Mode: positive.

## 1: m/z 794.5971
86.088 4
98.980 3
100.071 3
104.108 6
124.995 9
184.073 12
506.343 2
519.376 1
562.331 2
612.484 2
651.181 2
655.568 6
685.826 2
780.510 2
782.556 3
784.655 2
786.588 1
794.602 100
Lipid: PC O-38:5 (C46H84NO7P, [M+H]+). Retention 11.0 min.
Peak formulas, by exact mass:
  184.073 C5H15NO4P+
  519.376 C28H56O6P+
  655.568 C43H75O4+ (loss of C3H10NO3P)
  794.602 C46H85NO7P+ precursor

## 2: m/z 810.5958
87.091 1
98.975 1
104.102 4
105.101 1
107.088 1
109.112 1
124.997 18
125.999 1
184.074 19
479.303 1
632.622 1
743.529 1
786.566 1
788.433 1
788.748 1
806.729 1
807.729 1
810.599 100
Level 3: PC 38:4 | C46H84NO8P | [M+H]+. Retention 11.3 min.
Peak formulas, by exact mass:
  184.074 C12H10NO+
  743.529 C45H76O6P+ (loss of CH9NO2)
  810.599 C46H85NO8P+ precursor

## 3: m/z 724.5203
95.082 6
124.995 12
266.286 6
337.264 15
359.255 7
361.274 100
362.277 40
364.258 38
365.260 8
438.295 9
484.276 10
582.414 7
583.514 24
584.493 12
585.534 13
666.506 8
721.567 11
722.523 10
Ion formula C41H75NO7P+; adduct and structure open. Retention 10.8 min.
Peak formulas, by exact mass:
  359.255 C23H35O3+
  361.274 C23H37O3+
  364.258 C18H39NO4P+
  438.295 C21H45NO6P+
  484.276 C25H43NO6P+

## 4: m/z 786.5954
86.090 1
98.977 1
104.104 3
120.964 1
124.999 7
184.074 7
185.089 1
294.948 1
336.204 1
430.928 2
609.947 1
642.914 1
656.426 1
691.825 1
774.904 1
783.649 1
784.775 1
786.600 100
phosphatidylcholine; PC 36:2; C44H84NO8P; [M+H]+. Retention 15.1 min.
Peak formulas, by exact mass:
  124.999 C2H6O4P+
  786.600 C44H85NO8P+ precursor

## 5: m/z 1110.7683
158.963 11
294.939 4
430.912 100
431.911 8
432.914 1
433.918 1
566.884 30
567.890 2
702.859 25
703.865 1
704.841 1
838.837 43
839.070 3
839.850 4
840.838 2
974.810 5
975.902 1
No confident match or formula. Retention 14.1 min.

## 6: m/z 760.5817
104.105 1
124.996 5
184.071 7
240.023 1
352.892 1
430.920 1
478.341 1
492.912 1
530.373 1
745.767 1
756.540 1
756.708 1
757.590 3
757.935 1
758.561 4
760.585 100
PC 34:1, C42H82NO8P, [M+H]+; phosphatidylcholine by its class-specific fragments. Only the total of carbons and double bonds is known. Retention 15.1 min.

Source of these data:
Sample origin: Homo sapiens
Instrument: micrOTOF-Q II
Study design: Metabolomics and lipidomics of cells infected with SARS-CoV-2 to find biomarkers of the inflammatory condition.
Sample metadata: method: HPLC-MS, micrOTOF-Q II
Project: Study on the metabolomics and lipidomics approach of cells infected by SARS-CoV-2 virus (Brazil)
